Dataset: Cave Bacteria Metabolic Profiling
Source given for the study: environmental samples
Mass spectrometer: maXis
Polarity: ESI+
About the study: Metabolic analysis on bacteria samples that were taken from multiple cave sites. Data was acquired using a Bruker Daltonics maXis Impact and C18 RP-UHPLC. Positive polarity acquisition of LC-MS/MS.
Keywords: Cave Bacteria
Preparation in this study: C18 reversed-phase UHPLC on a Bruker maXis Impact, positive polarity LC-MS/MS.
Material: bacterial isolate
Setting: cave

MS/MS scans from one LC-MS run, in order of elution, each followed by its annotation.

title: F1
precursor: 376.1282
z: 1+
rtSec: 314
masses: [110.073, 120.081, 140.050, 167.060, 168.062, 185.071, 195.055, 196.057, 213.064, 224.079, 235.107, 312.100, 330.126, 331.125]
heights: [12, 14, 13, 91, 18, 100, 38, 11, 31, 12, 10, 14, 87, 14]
assignment: [null, "C8H10N+", "C10H6N+", "C11H7N2+", null, "C11H9N2O+ (loss of C10H9NO3)", "C12H7N2O+ (loss of C9H11NO3)", null, "C12H9N2O2+ (loss of C9H9NO2)", null, null, null, "C20H16N3O2+ (loss of CH2O2)", null]
-> Ion C21H18N3O4+, likely [M+H]+ of C21H17N3O4; structure open. Estimated probability 0.92.
Possible structures for C21H17N3O4 [M+H]+ (probability): O=C(NC(Cc1ccc(O)cc1)C(=O)O)c1cc2c(cn1)[nH]c1ccccc12: 17% | O=C(NC(Cc1ccc(O)cc1)C(=O)O)c1nccc2c1[nH]c1ccccc12 (in silico): 16% | something else: 67%

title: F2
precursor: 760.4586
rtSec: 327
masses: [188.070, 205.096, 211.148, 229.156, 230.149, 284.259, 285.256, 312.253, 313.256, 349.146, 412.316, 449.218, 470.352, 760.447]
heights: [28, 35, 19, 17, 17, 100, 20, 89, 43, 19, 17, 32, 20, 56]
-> Unassigned.

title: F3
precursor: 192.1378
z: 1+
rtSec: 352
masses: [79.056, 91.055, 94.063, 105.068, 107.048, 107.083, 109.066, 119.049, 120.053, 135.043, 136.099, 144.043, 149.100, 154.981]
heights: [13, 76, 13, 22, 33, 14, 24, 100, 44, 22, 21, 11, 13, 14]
assignment: [null, "C7H7+ (loss of C5H11NO)", null, null, "C7H7O+ (loss of C5H11N)", null, "C7H9O+ (loss of C5H9N)", "C8H7O+ (loss of C4H11N)", null, null, null, null, null, null]
-> The ion is C12H18NO+. Estimated probability 0.97.

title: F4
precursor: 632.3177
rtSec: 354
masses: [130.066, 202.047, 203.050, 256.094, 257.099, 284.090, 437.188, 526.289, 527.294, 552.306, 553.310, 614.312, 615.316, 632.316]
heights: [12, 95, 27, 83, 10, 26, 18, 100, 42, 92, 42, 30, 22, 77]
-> Not annotated.

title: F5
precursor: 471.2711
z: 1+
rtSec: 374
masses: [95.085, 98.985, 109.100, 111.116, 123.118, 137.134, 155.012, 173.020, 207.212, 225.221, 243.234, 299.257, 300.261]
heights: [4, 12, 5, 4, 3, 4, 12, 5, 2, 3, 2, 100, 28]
assignment: [null, "H4O4P+", "C8H13+", "C8H15+", null, null, null, "C3H10O6P+", null, null, null, "C18H35O3+ (loss of C3H9O6P)", null]
-> Lipid LPG 15:0 (C21H43O9P, [M+H]+); chains and positions are not fixed. Estimated probability 0.94.

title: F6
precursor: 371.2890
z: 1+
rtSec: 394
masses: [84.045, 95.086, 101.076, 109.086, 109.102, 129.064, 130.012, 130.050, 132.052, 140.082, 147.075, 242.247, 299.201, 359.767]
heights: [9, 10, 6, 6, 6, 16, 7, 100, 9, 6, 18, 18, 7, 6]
assignment: ["C4H6NO+", "C7H11+", null, null, "C8H13+", "C5H9N2O2+", "C4H4NO4+", "C5H8NO3+", null, null, "C5H11N2O3+", "C15H32NO+ (loss of C5H7NO3)", null, null]
-> The ion is C20H39N2O4+. Estimated probability 0.92.

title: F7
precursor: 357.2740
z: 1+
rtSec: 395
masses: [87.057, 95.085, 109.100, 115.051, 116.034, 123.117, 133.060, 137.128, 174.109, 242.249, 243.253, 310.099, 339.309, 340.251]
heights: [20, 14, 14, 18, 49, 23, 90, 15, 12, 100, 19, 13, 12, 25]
assignment: ["C3H7N2O+", "C7H11+", "C8H13+", "C4H7N2O2+", "C4H6NO3+", "C9H15+", "C4H9N2O3+", null, null, "C15H32NO+ (loss of C4H5NO3)", null, null, null, "C19H34NO4+ (loss of NH3)"]
-> Ion C19H37N2O4+, likely [M+H]+ of C19H36N2O4; structure open. Class: Carboxylic acids and derivatives. Estimated probability 0.82.
Possible structures for C19H36N2O4 [M+H]+ (probability): 4-amino-4-oxo-2-(pentadecanoylamino)butanoic acid, CCCCCCCCCCCCCCC(=O)NC(CC(N)=O)C(=O)O (in silico): 8% | something else: 92%

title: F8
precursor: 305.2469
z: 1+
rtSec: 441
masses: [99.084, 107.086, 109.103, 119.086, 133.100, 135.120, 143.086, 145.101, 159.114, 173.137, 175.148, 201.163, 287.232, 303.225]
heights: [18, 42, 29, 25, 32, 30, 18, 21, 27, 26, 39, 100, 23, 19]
assignment: [null, "C8H11+ (loss of C12H22O2)", "C8H13+ (loss of C12H20O2)", "C9H11+ (loss of C11H22O2)", "C10H13+ (loss of C10H20O2)", null, "C11H11+ (loss of C9H22O2)", "C11H13+ (loss of C9H20O2)", null, null, "C13H19+ (loss of C7H14O2)", "C15H21+ (loss of C5H12O2)", null, null]
-> The ion is C20H33O2+. Estimated probability 1.00.
